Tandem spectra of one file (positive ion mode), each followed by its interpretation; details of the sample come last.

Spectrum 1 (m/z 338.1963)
pk 98.0965 20, pk 159.0806 16 C11H11O+, pk 159.1169 22 C12H15+,
pk 175.1118 16 C12H15O+, pk 219.1016 17 C13H15O3+, pk 257.1534 24 C17H21O2+ loss of CH7NO3,
pk 265.1066 27 C14H17O5+ loss of C4H11N, pk 275.1610 16, pk 285.1486 28 C18H21O3+ loss of 2 H2O + NH3,
pk 303.1222 30, pk 303.1585 62 C18H23O4+ loss of H2O + NH3, pk 315.1169 18,
pk 320.1570 16, pk 320.1875 16, pk 320.2227 28,
pk 321.1328 46, pk 321.1697 100 C18H25O5+ loss of NH3, pk 338.1992 30 precursor
-> The ion is C18H28NO5+. Estimated probability 1.00. It comes off at 343 s.

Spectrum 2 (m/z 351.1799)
pk 109.0650 9 C7H9O+, pk 119.0858 11 C9H11+, pk 121.1012 10,
pk 135.0805 9 C9H11O+, pk 145.1016 9 C11H13+, pk 157.1013 10 C12H13+,
pk 159.1171 8 C12H15+, pk 209.0796 9, pk 227.1431 9 C16H19O+,
pk 245.1538 8 C16H21O2+, pk 269.1528 17 C18H21O2+ loss of CH6O4, pk 287.1639 17 C18H23O3+ loss of CH2O2 + H2O,
pk 305.1752 9 C18H25O4+ loss of CH2O2, pk 315.1584 20 C19H23O4+ loss of 2 H2O, pk 333.1323 11,
pk 333.1696 34 C19H25O5+ loss of H2O, pk 334.1709 8, pk 351.1788 100 precursor
-> Ion C19H27O6+, likely [M+H]+ of C19H26O6; structure open. Estimated probability 0.90. It comes off at 346 s.

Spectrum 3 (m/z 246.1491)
pk 91.0543 16 C7H7+, pk 98.0601 22 C5H8NO+, pk 112.0756 1,
pk 117.0700 3 C9H9+, pk 129.0698 3 C10H9+, pk 131.0855 4 C10H11+,
pk 141.0695 1, pk 157.1014 1, pk 167.0859 3 C13H11+ loss of C2H9NO2,
pk 167.1434 1, pk 183.1171 1 C14H15+ loss of CH5NO2, pk 211.1334 2,
pk 228.1023 4, pk 228.1383 34 C15H18NO+ loss of H2O, pk 246.1490 100 precursor
-> The ion is C15H20NO2+. Estimated probability 1.00. It comes off at 347 s.

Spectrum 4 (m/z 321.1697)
pk 107.0856 20 C8H11+, pk 119.0855 17 C9H11+, pk 133.1014 17,
pk 145.1012 17 C11H13+, pk 157.1014 22 C12H13+, pk 175.1117 20 C12H15O+,
pk 187.1120 17 C13H15O+, pk 203.1067 17 C13H15O2+, pk 239.1432 16 C17H19O+ loss of CH6O4,
pk 243.1379 24 C16H19O2+ loss of C2H6O3, pk 257.1536 35 C17H21O2+ loss of CH2O2 + H2O, pk 261.1486 19 C16H21O3+ loss of C2H4O2,
pk 275.1646 25 C17H23O3+ loss of CH2O2, pk 285.1486 37 C18H21O3+ loss of 2 H2O, pk 285.1848 16,
pk 303.1224 16, pk 303.1590 73 C18H23O4+ loss of H2O, pk 321.1696 100 precursor
-> Ion C18H25O5+, likely [M+H]+ of C18H24O5; structure open. Estimated probability 0.88. It comes off at 351 s.

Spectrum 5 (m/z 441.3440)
pk 100.1122 21 C6H14N+, pk 107.0857 13 C8H11+, pk 111.0443 13 C6H7O2+,
pk 128.0704 14 C6H10NO2+, pk 170.1540 44 C10H20NO+, pk 182.1542 26 C11H20NO+,
pk 198.1488 100 C11H20NO2+, pk 209.1652 22 C12H21N2O+, pk 210.1491 98 C12H20NO2+,
pk 227.1760 14 C12H23N2O2+, pk 244.2020 29 C12H26N3O2+, pk 297.2516 20,
pk 314.2795 25 C17H36N3O2+, pk 336.2283 16, pk 337.2122 22,
pk 354.2396 17 C18H32N3O4+ loss of C5H13N, pk 424.3162 51 C23H42N3O4+ loss of NH3, pk 441.3450 64 precursor
-> Ion C23H45N4O4+, likely [M+H]+ of C23H44N4O4; structure open. Estimated probability 0.96. It comes off at 352 s.

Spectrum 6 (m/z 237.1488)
pk 93.0700 9 C7H9+, pk 107.0856 12 C8H11+, pk 121.1012 8,
pk 131.0856 13 C10H11+, pk 133.1012 9, pk 135.0805 11 C9H11O+,
pk 135.1169 8 C10H15+, pk 145.1011 16 C11H13+ loss of C3H8O3, pk 149.0962 8 C10H13O+ loss of C4H8O2,
pk 159.1171 13 C12H15+ loss of C2H6O3, pk 161.0597 12, pk 173.1326 48 C13H17+ loss of CH2O2 + H2O,
pk 175.0755 49 C11H11O2+ loss of C3H10O, pk 177.1275 100 C12H17O+ loss of C2H4O2, pk 191.1429 44 C13H19O+ loss of CH2O2,
pk 219.0656 36, pk 219.1382 82 C14H19O2+ loss of H2O, pk 237.1484 96 precursor
-> Ion C14H21O3+, likely [M+H]+ of C14H20O3; structure open. Estimated probability 0.75. It comes off at 356 s.

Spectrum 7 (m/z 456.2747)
pk 110.0967 4 C7H12N+, pk 163.0753 3, pk 248.2010 4 C16H26NO+,
pk 257.1769 5, pk 258.1851 33 C17H24NO+, pk 274.1801 18 C17H24NO2+,
pk 290.1752 3, pk 402.2426 10 C27H32NO2+ loss of 3 H2O, pk 420.2539 22 C27H34NO3+ loss of 2 H2O,
pk 421.1876 3, pk 438.2641 81 C27H36NO4+ loss of H2O, pk 456.2736 100 precursor
-> The ion is C27H38NO5+. Estimated probability 0.99. It comes off at 358 s.

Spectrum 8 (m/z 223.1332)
pk 83.0857 37 C6H11+, pk 107.0856 100 C8H11+, pk 109.0648 38 C7H9O+,
pk 119.0856 38 C9H11+, pk 121.1012 41, pk 125.0962 61 C8H13O+ loss of C5H6O2,
pk 135.1169 29 C10H15+ loss of C3H4O3, pk 137.0961 62 C9H13O+ loss of C4H6O2, pk 145.1012 30 C11H13+ loss of C2H6O3,
pk 151.0755 30 C9H11O2+ loss of C4H8O, pk 159.1169 32 C12H15+ loss of CH2O2 + H2O, pk 163.1118 65 C11H15O+ loss of C2H4O2,
pk 165.0911 29 C10H13O2+ loss of C3H6O, pk 177.1274 27 C12H17O+ loss of CH2O2, pk 181.1224 55 C11H17O2+ loss of C2H2O,
pk 205.0068 60, pk 205.1223 47 C13H17O2+ loss of H2O, pk 223.1330 59 precursor
-> The ion is C13H19O3+. Estimated probability 1.00. It comes off at 360 s.

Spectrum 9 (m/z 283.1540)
pk 83.0494 25 C5H7O+, pk 107.0856 25 C8H11+, pk 119.0855 30 C9H11+,
pk 121.1011 22, pk 133.1011 32, pk 135.0804 28 C9H11O+,
pk 137.0962 26 C9H13O+, pk 159.1169 23 C12H15+, pk 161.1325 25 C12H17+,
pk 165.0912 31 C10H13O2+, pk 173.1323 30 C13H17+, pk 191.1431 24 C13H19O+ loss of C2H4O4,
pk 201.1274 34 C14H17O+ loss of CH6O4, pk 205.1224 23 C13H17O2+ loss of C2H6O3, pk 219.1382 100 C14H19O2+ loss of CH2O2 + H2O,
pk 247.1329 46 C15H19O3+ loss of 2 H2O, pk 265.1429 89 C15H21O4+ loss of H2O, pk 283.1501 46
-> The ion is C15H23O5+. Estimated probability 1.00. It comes off at 361 s.

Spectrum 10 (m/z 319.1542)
pk 145.1017 14 C11H13+, pk 157.1012 17 C12H13+, pk 159.1171 16 C12H15+,
pk 171.1169 17 C13H15+, pk 175.1119 14 C12H15O+, pk 185.1330 17 C14H17+,
pk 192.1256 28, pk 213.1273 20 C15H17O+, pk 255.1371 22 C17H19O2+ loss of CH2O2 + H2O,
pk 256.0963 27, pk 273.1489 30 C17H21O3+ loss of CH2O2, pk 273.1852 16,
pk 283.1332 14 C18H19O3+ loss of 2 H2O, pk 283.1690 22, pk 301.1431 42 C18H21O4+ loss of H2O,
pk 301.1795 35, pk 302.1038 19, pk 319.1531 100 precursor
-> The ion is C18H23O5+. Possibly formed in the source. Estimated probability 0.99. It comes off at 362 s.

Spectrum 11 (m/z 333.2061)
pk 105.0700 54 C8H9+, pk 107.0855 41 C8H11+, pk 133.1012 100,
pk 145.1013 45 C11H13+, pk 147.1169 43 C11H15+, pk 159.0807 52 C11H11O+,
pk 159.1167 41 C12H15+, pk 171.1170 43 C13H15+, pk 187.1115 43 C13H15O+,
pk 213.1276 41 C15H17O+, pk 215.1428 69 C15H19O+, pk 269.1538 63 C18H21O2+ loss of C2H8O2,
pk 287.1648 44 C18H23O3+ loss of C2H6O, pk 297.1484 56, pk 297.1845 72 C20H25O2+ loss of 2 H2O,
pk 315.1593 85, pk 315.1959 66 C20H27O3+ loss of H2O, pk 333.2081 55 precursor
-> The ion is C20H29O4+. Estimated probability 1.00. It comes off at 362 s.

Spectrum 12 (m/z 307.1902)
pk 95.0857 44 C7H11+, pk 99.0440 59 C5H7O2+, pk 107.0856 43 C8H11+,
pk 109.0649 47 C7H9O+, pk 119.0856 45 C9H11+, pk 121.1010 47,
pk 145.1012 44 C11H13+, pk 149.0962 45 C10H13O+, pk 159.1172 60 C12H15+,
pk 161.0963 43 C11H13O+, pk 173.1326 50 C13H17+, pk 201.1275 52 C14H17O+,
pk 243.1377 68 C16H19O2+ loss of C2H8O2, pk 261.1484 62 C16H21O3+ loss of C2H6O, pk 271.1689 81 C18H23O2+ loss of 2 H2O,
pk 289.1435 89, pk 289.1794 100 C18H25O3+ loss of H2O, pk 307.1899 90 precursor
-> The ion is C18H27O4+. Estimated probability 1.00. It comes off at 363 s.

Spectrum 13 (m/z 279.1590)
pk 109.0649 19 C7H9O+, pk 119.0853 18 C9H11+, pk 121.1014 19,
pk 133.1010 21, pk 135.0806 19 C9H11O+, pk 145.1008 19 C11H13+,
pk 157.1012 19 C12H13+, pk 159.1171 21 C12H15+, pk 173.1330 30 C13H17+,
pk 177.0912 24 C11H13O2+, pk 195.0771 26, pk 201.1272 22 C14H17O+ loss of C2H6O3,
pk 215.1430 24 C15H19O+ loss of CH2O2 + H2O, pk 219.1377 62 C14H19O2+ loss of C2H4O2, pk 233.1527 30 C15H21O2+ loss of CH2O2,
pk 243.1382 33 C16H19O2+ loss of 2 H2O, pk 261.1483 66 C16H21O3+ loss of H2O, pk 279.1592 100 precursor
-> Ion C16H23O4+, likely [M+H]+ of C16H22O4; structure open. Estimated probability 0.87. It comes off at 364 s.

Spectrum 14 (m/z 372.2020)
pk 121.1014 4, pk 135.0806 5 C9H11O+, pk 164.1071 11 C10H14NO+,
pk 187.1121 4 C13H15O+, pk 206.1541 60 C13H20NO+, pk 224.1648 100 C13H22NO2+,
pk 262.1443 5 C15H20NO3+, pk 273.1478 6 C17H21O3+ loss of CH9NO4, pk 280.1544 17 C15H22NO4+ loss of C3H8O3,
pk 291.1573 8, pk 301.1428 4 C18H21O4+ loss of H9NO3, pk 301.1816 4,
pk 309.1674 4, pk 319.1538 14 C18H23O5+ loss of 2 H2O + NH3, pk 319.1906 5,
pk 337.1641 19 C18H25O6+ loss of H2O + NH3, pk 337.2015 3, pk 355.1757 9 C18H27O7+ loss of NH3
-> Best ion formula, uncertain: C18H30NO7+. Estimated probability 0.88. It comes off at 365 s.

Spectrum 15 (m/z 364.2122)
pk 81.0701 14 C6H9+, pk 100.0757 41 C5H10NO+, pk 105.0699 40 C8H9+,
pk 107.0856 12 C8H11+, pk 109.0649 23 C7H9O+, pk 123.0804 13 C8H11O+,
pk 126.0914 13 C7H12NO+, pk 163.1119 15 C11H15O+, pk 171.1169 61 C13H15+,
pk 189.1271 15 C13H17O+, pk 190.1227 100 C12H16NO+, pk 208.1333 23 C12H18NO2+,
pk 211.1485 14 C16H19+, pk 301.1437 11 C18H21O4+ loss of C2H9NO, pk 329.1754 15 C20H25O4+ loss of H2O + NH3,
pk 346.2389 13, pk 347.1494 25, pk 347.1870 12
-> The ion is C20H30NO5+. Estimated probability 0.98. It comes off at 366 s.

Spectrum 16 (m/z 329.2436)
pk 85.0649 4 C5H9O+, pk 88.1121 9 C5H14N+, pk 114.0914 100 C6H12NO+,
pk 170.1540 47 C10H20NO+, pk 197.1648 4 C11H21N2O+, pk 198.1489 97 C11H20NO2+,
pk 214.1443 4, pk 224.1288 3, pk 242.1389 11 C12H20NO4+ loss of C5H13N,
pk 311.1644 3, pk 329.2438 36 precursor
-> Ion C17H33N2O4+, likely [M+H]+ of C17H32N2O4; structure open. Likely class: Fatty Acyls. Estimated probability 0.99. It comes off at 367 s.
Candidates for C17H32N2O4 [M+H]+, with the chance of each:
CCCCCNC(=O)CCCCC(=O)NCCCCCC(=O)O (in silico): 21%
other: 79%

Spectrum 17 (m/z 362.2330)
pk 98.0601 13 C5H8NO+, pk 105.0698 4 C8H9+, pk 143.0859 4 C11H11+,
pk 157.1011 5 C12H13+, pk 185.0961 27 C13H13O+, pk 202.1226 99 C13H16NO+,
pk 220.1341 5 C13H18NO2+, pk 298.2010 3, pk 327.1589 3,
pk 344.1880 3, pk 344.2244 3, pk 345.1711 7,
pk 362.2334 100 precursor
-> The ion is C21H32NO4+. Estimated probability 0.99. It comes off at 370 s.

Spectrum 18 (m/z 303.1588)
pk 97.0648 4 C6H9O+, pk 133.1012 3, pk 145.1010 4 C11H13+,
pk 157.1012 4 C12H13+, pk 171.1172 4 C13H15+, pk 173.0960 3 C12H13O+,
pk 197.1324 3 C15H17+, pk 201.0905 6 C13H13O2+, pk 215.1433 3 C15H19O+ loss of C3H4O3,
pk 219.1018 43 C13H15O3+ loss of C5H8O, pk 225.1277 4 C16H17O+ loss of C2H6O3, pk 239.1432 4 C17H19O+ loss of CH2O2 + H2O,
pk 243.1377 7 C16H19O2+ loss of C2H4O2, pk 257.1539 8 C17H21O2+ loss of CH2O2, pk 261.1483 3 C16H21O3+ loss of C2H2O,
pk 285.1490 10 C18H21O3+ loss of H2O, pk 285.1845 7, pk 303.1586 100 precursor
-> The ion is C18H23O4+. Estimated probability 0.99. It comes off at 370 s.

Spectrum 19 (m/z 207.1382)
pk 83.0493 11 C5H7O+, pk 95.0856 9 C7H11+, pk 105.0699 7 C8H9+,
pk 107.0855 8 C8H11+, pk 109.0648 12 C7H9O+ loss of C6H10O, pk 119.0855 8 C9H11+ loss of C4H8O2,
pk 121.1011 8, pk 123.0804 100 C8H11O+ loss of C5H8O, pk 133.1011 6,
pk 147.1168 13 C11H15+ loss of C2H4O2, pk 149.0963 20 C10H13O+ loss of C3H6O, pk 151.0750 6 C9H11O2+ loss of C4H8,
pk 161.0963 5 C11H13O+ loss of C2H6O, pk 161.1325 11 C12H17+ loss of CH2O2, pk 165.1274 14 C11H17O+ loss of C2H2O,
pk 171.1169 11 C13H15+ loss of 2 H2O, pk 189.1275 34 C13H17O+ loss of H2O, pk 207.1380 76 precursor
-> The ion is C13H19O2+. Estimated probability 1.00. It comes off at 371 s.

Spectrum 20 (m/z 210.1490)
pk 136.0758 8 C8H10NO+ loss of C4H10O, pk 140.0702 3, pk 149.0836 4,
pk 150.0915 39 C9H12NO+ loss of C3H8O, pk 154.0863 7 C8H12NO2+ loss of C4H8, pk 164.1434 4 C11H18N+ loss of CH2O2,
pk 182.1539 5 C11H20NO+ loss of CO, pk 192.1383 83 C12H18NO+ loss of H2O, pk 210.1490 100 precursor
-> Ion C12H20NO2+, likely [M+H]+ of C12H19NO2; structure open. Estimated probability 0.97. It comes off at 371 s.

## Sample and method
Source given for the study: environmental samples
Mass spectrometer: Q Exactive
Sample: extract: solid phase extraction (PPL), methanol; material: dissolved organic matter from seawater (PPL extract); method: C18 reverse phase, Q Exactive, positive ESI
Data set: Lab ETNP 2017 and 2018
